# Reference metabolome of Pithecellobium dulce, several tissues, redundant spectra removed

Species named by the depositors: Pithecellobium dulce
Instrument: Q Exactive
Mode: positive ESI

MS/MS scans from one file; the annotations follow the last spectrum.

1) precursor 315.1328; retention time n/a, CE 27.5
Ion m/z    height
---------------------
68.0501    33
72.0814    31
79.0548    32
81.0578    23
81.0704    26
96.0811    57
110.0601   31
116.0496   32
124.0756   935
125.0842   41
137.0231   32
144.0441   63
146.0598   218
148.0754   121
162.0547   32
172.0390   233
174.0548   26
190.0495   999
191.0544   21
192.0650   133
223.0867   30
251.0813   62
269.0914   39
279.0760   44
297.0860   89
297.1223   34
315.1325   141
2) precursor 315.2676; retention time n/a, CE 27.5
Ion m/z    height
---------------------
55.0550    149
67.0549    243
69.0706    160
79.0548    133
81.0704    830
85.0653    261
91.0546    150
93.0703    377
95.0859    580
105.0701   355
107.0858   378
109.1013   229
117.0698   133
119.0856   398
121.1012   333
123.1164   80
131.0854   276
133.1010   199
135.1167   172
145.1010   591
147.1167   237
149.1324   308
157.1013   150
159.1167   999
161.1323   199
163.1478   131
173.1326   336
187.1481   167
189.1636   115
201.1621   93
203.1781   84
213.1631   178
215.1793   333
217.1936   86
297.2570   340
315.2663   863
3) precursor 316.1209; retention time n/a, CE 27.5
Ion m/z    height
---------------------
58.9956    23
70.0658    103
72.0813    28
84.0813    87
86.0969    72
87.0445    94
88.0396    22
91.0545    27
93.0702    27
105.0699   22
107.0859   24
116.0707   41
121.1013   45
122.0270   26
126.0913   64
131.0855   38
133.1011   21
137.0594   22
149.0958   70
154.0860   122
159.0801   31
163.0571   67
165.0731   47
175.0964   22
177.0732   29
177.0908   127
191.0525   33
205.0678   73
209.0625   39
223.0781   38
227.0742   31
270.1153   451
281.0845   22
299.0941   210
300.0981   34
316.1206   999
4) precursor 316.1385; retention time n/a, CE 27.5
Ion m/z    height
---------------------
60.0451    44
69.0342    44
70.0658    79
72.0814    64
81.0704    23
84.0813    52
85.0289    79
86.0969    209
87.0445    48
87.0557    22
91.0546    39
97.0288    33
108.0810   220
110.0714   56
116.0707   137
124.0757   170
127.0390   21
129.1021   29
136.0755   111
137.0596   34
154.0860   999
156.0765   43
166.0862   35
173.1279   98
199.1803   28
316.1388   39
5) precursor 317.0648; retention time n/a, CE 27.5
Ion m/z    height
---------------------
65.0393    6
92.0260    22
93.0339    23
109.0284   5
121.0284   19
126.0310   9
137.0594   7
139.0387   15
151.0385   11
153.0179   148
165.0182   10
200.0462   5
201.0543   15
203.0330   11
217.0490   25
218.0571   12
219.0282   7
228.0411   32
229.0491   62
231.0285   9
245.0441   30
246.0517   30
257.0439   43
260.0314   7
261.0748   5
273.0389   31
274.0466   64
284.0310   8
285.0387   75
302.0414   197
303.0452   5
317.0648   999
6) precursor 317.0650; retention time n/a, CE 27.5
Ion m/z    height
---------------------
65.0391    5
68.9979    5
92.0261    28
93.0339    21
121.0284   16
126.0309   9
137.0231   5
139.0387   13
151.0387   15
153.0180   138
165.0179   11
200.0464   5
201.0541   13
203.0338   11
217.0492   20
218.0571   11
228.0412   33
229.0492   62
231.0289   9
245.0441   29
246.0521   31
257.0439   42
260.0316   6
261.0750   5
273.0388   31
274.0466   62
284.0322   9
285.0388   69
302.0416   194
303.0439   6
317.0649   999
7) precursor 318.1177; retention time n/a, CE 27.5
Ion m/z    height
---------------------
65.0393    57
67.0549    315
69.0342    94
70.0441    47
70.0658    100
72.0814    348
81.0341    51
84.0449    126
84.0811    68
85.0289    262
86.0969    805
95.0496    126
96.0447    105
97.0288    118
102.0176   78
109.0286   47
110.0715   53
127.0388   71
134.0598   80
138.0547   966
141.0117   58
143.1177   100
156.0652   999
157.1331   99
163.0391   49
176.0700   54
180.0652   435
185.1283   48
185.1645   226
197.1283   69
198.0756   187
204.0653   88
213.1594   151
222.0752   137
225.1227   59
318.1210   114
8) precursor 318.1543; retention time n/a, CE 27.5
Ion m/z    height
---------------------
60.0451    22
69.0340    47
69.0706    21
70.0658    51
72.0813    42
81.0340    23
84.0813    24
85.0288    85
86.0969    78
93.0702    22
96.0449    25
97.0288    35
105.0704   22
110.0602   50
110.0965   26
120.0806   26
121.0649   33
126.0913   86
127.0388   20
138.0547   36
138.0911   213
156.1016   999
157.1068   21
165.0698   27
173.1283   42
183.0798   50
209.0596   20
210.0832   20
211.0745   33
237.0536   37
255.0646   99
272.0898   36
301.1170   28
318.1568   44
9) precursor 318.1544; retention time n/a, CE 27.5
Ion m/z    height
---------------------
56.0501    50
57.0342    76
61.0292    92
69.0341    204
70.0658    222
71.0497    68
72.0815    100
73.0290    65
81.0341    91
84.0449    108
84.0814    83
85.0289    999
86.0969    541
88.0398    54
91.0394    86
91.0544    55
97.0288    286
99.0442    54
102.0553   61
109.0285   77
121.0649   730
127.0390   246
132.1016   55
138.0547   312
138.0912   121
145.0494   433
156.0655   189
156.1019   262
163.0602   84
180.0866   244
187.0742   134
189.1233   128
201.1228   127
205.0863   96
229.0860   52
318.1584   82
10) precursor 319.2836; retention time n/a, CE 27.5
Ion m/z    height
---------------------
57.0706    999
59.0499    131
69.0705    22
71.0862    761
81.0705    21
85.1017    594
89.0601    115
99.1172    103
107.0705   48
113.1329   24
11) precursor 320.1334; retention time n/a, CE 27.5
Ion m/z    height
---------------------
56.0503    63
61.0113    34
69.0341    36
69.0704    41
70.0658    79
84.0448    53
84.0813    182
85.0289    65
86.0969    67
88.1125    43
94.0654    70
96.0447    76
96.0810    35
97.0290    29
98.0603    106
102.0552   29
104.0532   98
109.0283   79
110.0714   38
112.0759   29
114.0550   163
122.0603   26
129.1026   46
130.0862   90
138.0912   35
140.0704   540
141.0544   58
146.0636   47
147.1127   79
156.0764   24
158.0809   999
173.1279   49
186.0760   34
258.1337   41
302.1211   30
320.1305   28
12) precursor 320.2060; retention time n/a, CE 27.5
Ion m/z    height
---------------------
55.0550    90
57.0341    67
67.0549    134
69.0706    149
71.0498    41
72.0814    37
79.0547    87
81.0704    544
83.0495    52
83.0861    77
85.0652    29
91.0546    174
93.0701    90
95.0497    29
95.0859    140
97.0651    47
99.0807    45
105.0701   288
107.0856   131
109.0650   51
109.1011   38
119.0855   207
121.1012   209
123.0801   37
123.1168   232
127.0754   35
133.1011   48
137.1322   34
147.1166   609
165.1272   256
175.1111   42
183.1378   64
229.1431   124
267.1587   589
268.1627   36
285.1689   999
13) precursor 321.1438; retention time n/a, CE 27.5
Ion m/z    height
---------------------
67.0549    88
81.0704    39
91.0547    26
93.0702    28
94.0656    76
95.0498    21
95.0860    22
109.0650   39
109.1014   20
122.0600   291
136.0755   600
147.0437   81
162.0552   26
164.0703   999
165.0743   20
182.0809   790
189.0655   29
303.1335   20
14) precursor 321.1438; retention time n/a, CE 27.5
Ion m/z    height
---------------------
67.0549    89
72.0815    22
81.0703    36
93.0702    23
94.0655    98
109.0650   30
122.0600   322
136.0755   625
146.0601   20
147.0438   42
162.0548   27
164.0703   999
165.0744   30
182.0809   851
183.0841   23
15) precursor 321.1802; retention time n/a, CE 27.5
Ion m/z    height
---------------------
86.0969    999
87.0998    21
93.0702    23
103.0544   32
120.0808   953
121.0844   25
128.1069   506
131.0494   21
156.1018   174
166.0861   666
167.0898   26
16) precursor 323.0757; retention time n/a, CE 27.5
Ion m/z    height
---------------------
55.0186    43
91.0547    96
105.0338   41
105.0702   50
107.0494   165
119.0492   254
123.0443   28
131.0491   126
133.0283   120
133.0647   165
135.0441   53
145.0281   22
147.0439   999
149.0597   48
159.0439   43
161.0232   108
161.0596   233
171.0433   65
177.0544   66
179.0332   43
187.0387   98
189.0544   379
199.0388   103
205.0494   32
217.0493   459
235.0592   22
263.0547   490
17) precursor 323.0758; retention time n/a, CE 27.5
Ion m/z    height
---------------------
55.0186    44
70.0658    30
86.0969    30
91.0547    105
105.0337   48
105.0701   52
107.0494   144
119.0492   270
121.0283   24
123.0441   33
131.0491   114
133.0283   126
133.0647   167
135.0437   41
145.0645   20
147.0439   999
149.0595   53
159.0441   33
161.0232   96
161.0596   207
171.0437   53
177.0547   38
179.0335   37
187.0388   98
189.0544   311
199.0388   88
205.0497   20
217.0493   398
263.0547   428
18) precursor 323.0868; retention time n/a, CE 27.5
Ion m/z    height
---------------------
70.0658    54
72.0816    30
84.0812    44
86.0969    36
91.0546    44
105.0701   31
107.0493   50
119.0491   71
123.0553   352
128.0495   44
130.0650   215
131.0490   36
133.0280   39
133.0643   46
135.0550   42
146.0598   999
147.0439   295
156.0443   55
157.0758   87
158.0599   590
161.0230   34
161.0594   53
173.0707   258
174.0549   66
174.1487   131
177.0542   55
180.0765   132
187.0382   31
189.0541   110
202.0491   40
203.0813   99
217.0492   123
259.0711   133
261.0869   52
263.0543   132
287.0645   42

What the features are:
1 (315.1328): C17H19N2O4+; most likely C17H18N2O4 as [M+H]+. No structure assigned. (p = 0.73).
Peak formulas, by exact mass: m/z 96.0811 C6H10N+ | m/z 124.0756 C7H10NO+ | m/z 144.0441 C9H6NO+ | m/z 146.0598 C9H8NO+ | m/z 148.0754 C9H10NO+ | m/z 172.0390 C10H6NO2+ | m/z 190.0495 C10H8NO3+ | m/z 192.0650 C10H10NO3+ | m/z 251.0813 C15H11N2O2+ | m/z 315.1325 C17H19N2O4+ precursor
2 (315.2676): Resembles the [M+H-H2O]+ spectrum of Androsterone (CC12CCC3C(CCC4CC(O)CCC43C)C1CCC2=O, m/z 273.2213); the precursor differs by +C3H6. Ion formula C22H35O+. The formula is firmer than the structure.
Peak formulas, by exact mass: m/z 55.0550 C4H7+ | m/z 67.0549 C5H7+ | m/z 69.0706 C5H9+ | m/z 79.0548 C6H7+ | m/z 81.0704 C6H9+ | m/z 91.0546 C7H7+ | m/z 93.0703 C7H9+ | m/z 95.0859 C7H11+ | m/z 105.0701 C8H9+ | m/z 107.0858 C8H11+ | m/z 109.1013 C8H13+ | m/z 117.0698 C9H9+ | m/z 119.0856 C9H11+ | m/z 121.1012 C9H13+ | m/z 123.1164 C9H15+ | m/z 131.0854 C10H11+ | m/z 133.1010 C10H13+ | m/z 135.1167 C10H15+ | m/z 145.1010 C11H13+ | m/z 147.1167 C11H15+ | m/z 149.1324 C11H17+ | m/z 157.1013 C12H13+ | m/z 159.1167 C12H15+ | m/z 161.1323 C12H17+ | m/z 163.1478 C12H19+ | m/z 173.1326 C13H17+ | m/z 187.1481 C14H19+ | m/z 189.1636 C14H21+ | m/z 213.1631 C16H21+ | m/z 215.1793 C16H23+ | m/z 297.2570 C22H33+ | m/z 315.2663 C22H35O+ precursor
3 (316.1209): The ion is C14H22NO5S+. Class: Carboxylic acids and derivatives.
Peak formulas, by exact mass: m/z 58.9956 C2H3S+ | m/z 70.0658 C4H8N+ | m/z 72.0813 C4H10N+ | m/z 84.0813 C5H10N+ | m/z 86.0969 C5H12N+ | m/z 87.0445 C4H7O2+ | m/z 88.0396 C3H6NO2+ | m/z 91.0545 C7H7+ | m/z 93.0702 C7H9+ | m/z 105.0699 C8H9+ | m/z 107.0859 C8H11+ | m/z 116.0707 C5H10NO2+ | m/z 121.1013 C9H13+ | m/z 122.0270 C3H8NO2S+ | m/z 126.0913 C7H12NO+ | m/z 131.0855 C10H11+ | m/z 133.1011 C10H13+ | m/z 137.0594 C8H9O2+ | m/z 149.0958 C10H13O+ | m/z 154.0860 C8H12NO2+ | m/z 159.0801 C11H11O+ | m/z 163.0571 C10H11S+ | m/z 165.0731 C10H13S+ | m/z 175.0964 C8H15O4+ | m/z 177.0732 C11H13S+ | m/z 177.0908 C11H13O2+ | m/z 191.0525 C11H11OS+ | m/z 205.0678 C12H13OS+ | m/z 209.0625 C11H13O2S+ | m/z 223.0781 C12H15O2S+ | m/z 227.0742 C11H15O3S+ | m/z 270.1153 C13H20NO3S+ | m/z 281.0845 C14H17O4S+ | m/z 299.0941 C14H19O5S+ | m/z 316.1206 C14H22NO5S+ precursor
4 (316.1385): The ion is C14H22NO7+. (p = 0.98).
Peak formulas, by exact mass: m/z 60.0451 C2H6NO+ | m/z 69.0342 C4H5O+ | m/z 70.0658 C4H8N+ | m/z 72.0814 C4H10N+ | m/z 84.0813 C5H10N+ | m/z 85.0289 C4H5O2+ | m/z 86.0969 C5H12N+ | m/z 87.0445 C4H7O2+ | m/z 108.0810 C7H10N+ | m/z 116.0707 C5H10NO2+ | m/z 124.0757 C7H10NO+ | m/z 136.0755 C8H10NO+ | m/z 154.0860 C8H12NO2+ | m/z 316.1388 C14H22NO7+ precursor
5 (317.0648): The ion is C16H13O7+. Class: Flavonoids. (p = 1.00).
Peak formulas, by exact mass: m/z 92.0260 C6H4O+• | m/z 93.0339 C6H5O+ | m/z 121.0284 C7H5O2+ | m/z 139.0387 C7H7O3+ | m/z 151.0385 C8H7O3+ | m/z 153.0179 C7H5O4+ | m/z 165.0182 C8H5O4+ | m/z 201.0543 C12H9O3+ | m/z 217.0490 C12H9O4+ | m/z 228.0411 C13H8O4+• | m/z 229.0491 C13H9O4+ | m/z 231.0285 C12H7O5+ | m/z 245.0441 C13H9O5+ | m/z 246.0517 C13H10O5+• | m/z 257.0439 C14H9O5+ | m/z 273.0389 C14H9O6+ | m/z 274.0466 C14H10O6+• | m/z 285.0387 C15H9O6+ | m/z 302.0414 C15H10O7+• | m/z 317.0648 C16H13O7+ precursor
6 (317.0650): The ion is C16H13O7+. Class: Flavonoids. (p = 1.00).
Peak formulas, by exact mass: m/z 92.0261 C6H4O+• | m/z 93.0339 C6H5O+ | m/z 121.0284 C7H5O2+ | m/z 139.0387 C7H7O3+ | m/z 151.0387 C8H7O3+ | m/z 153.0180 C7H5O4+ | m/z 165.0179 C8H5O4+ | m/z 201.0541 C12H9O3+ | m/z 203.0338 C11H7O4+ | m/z 217.0492 C12H9O4+ | m/z 228.0412 C13H8O4+• | m/z 229.0492 C13H9O4+ | m/z 231.0289 C12H7O5+ | m/z 245.0441 C13H9O5+ | m/z 246.0521 C13H10O5+• | m/z 257.0439 C14H9O5+ | m/z 273.0388 C14H9O6+ | m/z 274.0466 C14H10O6+• | m/z 285.0388 C15H9O6+ | m/z 302.0416 C15H10O7+• | m/z 317.0649 C16H13O7+ precursor
7 (318.1177): The ion is C13H20NO8+.
Peak formulas, by exact mass: m/z 65.0393 C5H5+ | m/z 67.0549 C5H7+ | m/z 69.0342 C4H5O+ | m/z 70.0658 C4H8N+ | m/z 72.0814 C4H10N+ | m/z 81.0341 C5H5O+ | m/z 84.0449 C4H6NO+ | m/z 84.0811 C5H10N+ | m/z 85.0289 C4H5O2+ | m/z 86.0969 C5H12N+ | m/z 95.0496 C6H7O+ | m/z 96.0447 C5H6NO+ | m/z 97.0288 C5H5O2+ | m/z 109.0286 C6H5O2+ | m/z 127.0388 C6H7O3+ | m/z 134.0598 C8H8NO+ | m/z 138.0547 C7H8NO2+ | m/z 156.0652 C7H10NO3+ | m/z 163.0391 C9H7O3+ | m/z 176.0700 C10H10NO2+ | m/z 180.0652 C9H10NO3+ | m/z 198.0756 C9H12NO4+ | m/z 204.0653 C11H10NO3+ | m/z 318.1210 C13H20NO8+ precursor
8 (318.1543): C14H24NO7+; most likely C14H23NO7 as [M+H]+. No structure assigned.
Peak formulas, by exact mass: m/z 69.0340 C4H5O+ | m/z 70.0658 C4H8N+ | m/z 72.0813 C4H10N+ | m/z 85.0288 C4H5O2+ | m/z 86.0969 C5H12N+ | m/z 110.0602 C6H8NO+ | m/z 126.0913 C7H12NO+ | m/z 138.0911 C8H12NO+ | m/z 156.1016 C8H14NO2+ | m/z 183.0798 C13H11O+ | m/z 318.1568 C14H24NO7+ precursor
9 (318.1544): The ion is C14H24NO7+. (p = 1.00).
Peak formulas, by exact mass: m/z 57.0342 C3H5O+ | m/z 61.0292 C2H5O2+ | m/z 69.0341 C4H5O+ | m/z 71.0497 C4H7O+ | m/z 73.0290 C3H5O2+ | m/z 81.0341 C5H5O+ | m/z 85.0289 C4H5O2+ | m/z 91.0394 C3H7O3+ | m/z 91.0544 C7H7+ | m/z 97.0288 C5H5O2+ | m/z 99.0442 C5H7O2+ | m/z 109.0285 C6H5O2+ | m/z 121.0649 C8H9O+ | m/z 127.0390 C6H7O3+ | m/z 145.0494 C6H9O4+ | m/z 156.0655 C7H10NO3+ | m/z 156.1019 C8H14NO2+ | m/z 163.0602 C6H11O5+ | m/z 180.0866 C6H14NO5+ | m/z 205.0863 C12H13O3+ | m/z 229.0860 C14H13O3+ | m/z 318.1584 C14H24NO7+ precursor
10 (319.2836): C18H39O4+; most likely C18H38O4 as [M+H]+. No structure assigned. (p = 0.97).
Peak formulas, by exact mass: m/z 57.0706 C4H9+ | m/z 59.0499 C3H7O+ | m/z 71.0862 C5H11+ | m/z 85.1017 C6H13+ | m/z 99.1172 C7H15+ | m/z 107.0705 C4H11O3+
11 (320.1334): The ion is C13H22NO8+.
Peak formulas, by exact mass: m/z 56.0503 C3H6N+ | m/z 69.0704 C5H9+ | m/z 70.0658 C4H8N+ | m/z 84.0448 C4H6NO+ | m/z 84.0813 C5H10N+ | m/z 85.0289 C4H5O2+ | m/z 86.0969 C5H12N+ | m/z 88.1125 C5H14N+ | m/z 94.0654 C6H8N+ | m/z 96.0447 C5H6NO+ | m/z 98.0603 C5H8NO+ | m/z 109.0283 C6H5O2+ | m/z 114.0550 C5H8NO2+ | m/z 130.0862 C6H12NO2+ | m/z 140.0704 C7H10NO2+ | m/z 141.0544 C7H9O3+ | m/z 158.0809 C7H12NO3+ | m/z 258.1337 C12H20NO5+
12 (320.2060): C15H30NO6+; most likely C15H26O6 as [M+NH4]+. No structure assigned. (p = 0.99).
Peak formulas, by exact mass: m/z 55.0550 C4H7+ | m/z 57.0341 C3H5O+ | m/z 67.0549 C5H7+ | m/z 69.0706 C5H9+ | m/z 71.0498 C4H7O+ | m/z 79.0547 C6H7+ | m/z 81.0704 C6H9+ | m/z 83.0495 C5H7O+ | m/z 83.0861 C6H11+ | m/z 91.0546 C7H7+ | m/z 93.0701 C7H9+ | m/z 95.0859 C7H11+ | m/z 97.0651 C6H9O+ | m/z 99.0807 C6H11O+ | m/z 105.0701 C8H9+ | m/z 107.0856 C8H11+ | m/z 109.0650 C7H9O+ | m/z 119.0855 C9H11+ | m/z 121.1012 C9H13+ | m/z 123.1168 C9H15+ | m/z 133.1011 C10H13+ | m/z 147.1166 C11H15+ | m/z 165.1272 C11H17O+ | m/z 175.1111 C12H15O+ | m/z 183.1378 C11H19O2+ | m/z 229.1431 C12H21O4+ | m/z 267.1587 C15H23O4+ | m/z 285.1689 C15H25O5+
13 (321.1438): The ion is C16H21N2O5+.
Peak formulas, by exact mass: m/z 67.0549 C5H7+ | m/z 94.0656 C6H8N+ | m/z 122.0600 C7H8NO+ | m/z 136.0755 C8H10NO+ | m/z 147.0437 C9H7O2+ | m/z 164.0703 C9H10NO2+ | m/z 182.0809 C9H12NO3+
14 (321.1438): The ion is C16H21N2O5+.
Peak formulas, by exact mass: m/z 67.0549 C5H7+ | m/z 94.0655 C6H8N+ | m/z 122.0600 C7H8NO+ | m/z 136.0755 C8H10NO+ | m/z 147.0438 C9H7O2+ | m/z 164.0703 C9H10NO2+ | m/z 182.0809 C9H12NO3+
15 (321.1802): The ion is C17H25N2O4+. Class: Carboxylic acids and derivatives. (p = 1.00).
Peak formulas, by exact mass: m/z 86.0969 C5H12N+ | m/z 120.0808 C8H10N+ | m/z 128.1069 C7H14NO+ | m/z 156.1018 C8H14NO2+ | m/z 166.0861 C9H12NO2+
16 (323.0757): C15H15O8+; most likely C15H14O8 as [M+H]+. No structure assigned. (p = 0.98).
Chance of each structure for C15H14O8 [M+H]+: 38% O=C1CC(c2ccc(O)cc2)C2(O1)C(=O)OC1C(O)COC12O | 3% O=C1OC(CO)(C(=O)C=Cc2ccccc2O)C(=O)OC1CO | 59% none of these
Peak formulas, by exact mass: m/z 55.0186 C3H3O+ | m/z 91.0547 C7H7+ | m/z 105.0338 C7H5O+ | m/z 105.0702 C8H9+ | m/z 107.0494 C7H7O+ | m/z 119.0492 C8H7O+ | m/z 131.0491 C9H7O+ | m/z 133.0283 C8H5O2+ | m/z 133.0647 C9H9O+ | m/z 135.0441 C8H7O2+ | m/z 147.0439 C9H7O2+ | m/z 149.0597 C9H9O2+ | m/z 159.0439 C10H7O2+ | m/z 161.0232 C9H5O3+ | m/z 161.0596 C10H9O2+ | m/z 171.0433 C11H7O2+ | m/z 177.0544 C10H9O3+ | m/z 179.0332 C9H7O4+ | m/z 187.0387 C11H7O3+ | m/z 189.0544 C11H9O3+ | m/z 199.0388 C12H7O3+ | m/z 217.0493 C12H9O4+ | m/z 263.0547 C13H11O6+
17 (323.0758): C15H15O8+; most likely C15H14O8 as [M+H]+. No structure assigned.
Chance of each structure for C15H14O8 [M+H]+: 38% O=C1CC(c2ccc(O)cc2)C2(O1)C(=O)OC1C(O)COC12O | 3% O=C1OC(CO)(C(=O)C=Cc2ccccc2O)C(=O)OC1CO | 59% none of these
Peak formulas, by exact mass: m/z 55.0186 C3H3O+ | m/z 91.0547 C7H7+ | m/z 105.0337 C7H5O+ | m/z 105.0701 C8H9+ | m/z 107.0494 C7H7O+ | m/z 119.0492 C8H7O+ | m/z 131.0491 C9H7O+ | m/z 133.0283 C8H5O2+ | m/z 133.0647 C9H9O+ | m/z 135.0437 C8H7O2+ | m/z 147.0439 C9H7O2+ | m/z 149.0595 C9H9O2+ | m/z 161.0232 C9H5O3+ | m/z 161.0596 C10H9O2+ | m/z 171.0437 C11H7O2+ | m/z 187.0388 C11H7O3+ | m/z 189.0544 C11H9O3+ | m/z 199.0388 C12H7O3+ | m/z 217.0493 C12H9O4+ | m/z 263.0547 C13H11O6+
18 (323.0868): C14H15N2O7+ fits the precursor and fragments; [M+H]+ of C14H14N2O7. Structure not assigned.
Peak formulas, by exact mass: m/z 70.0658 C4H8N+ | m/z 84.0812 C5H10N+ | m/z 91.0546 C7H7+ | m/z 107.0493 C7H7O+ | m/z 119.0491 C8H7O+ | m/z 123.0553 C6H7N2O+ | m/z 128.0495 C9H6N+ | m/z 130.0650 C9H8N+ | m/z 133.0643 C9H9O+ | m/z 135.0550 C7H7N2O+ | m/z 146.0598 C9H8NO+ | m/z 147.0439 C9H7O2+ | m/z 156.0443 C10H6NO+ | m/z 157.0758 C10H9N2+ | m/z 158.0599 C10H8NO+ | m/z 161.0594 C10H9O2+ | m/z 173.0707 C10H9N2O+ | m/z 174.0549 C10H8NO2+ | m/z 177.0542 C10H9O3+ | m/z 189.0541 C11H9O3+ | m/z 202.0491 C11H8NO3+ | m/z 203.0813 C11H11N2O2+ | m/z 217.0492 C12H9O4+ | m/z 259.0711 C13H11N2O4+ | m/z 261.0869 C13H13N2O4+ | m/z 263.0543 C13H11O6+
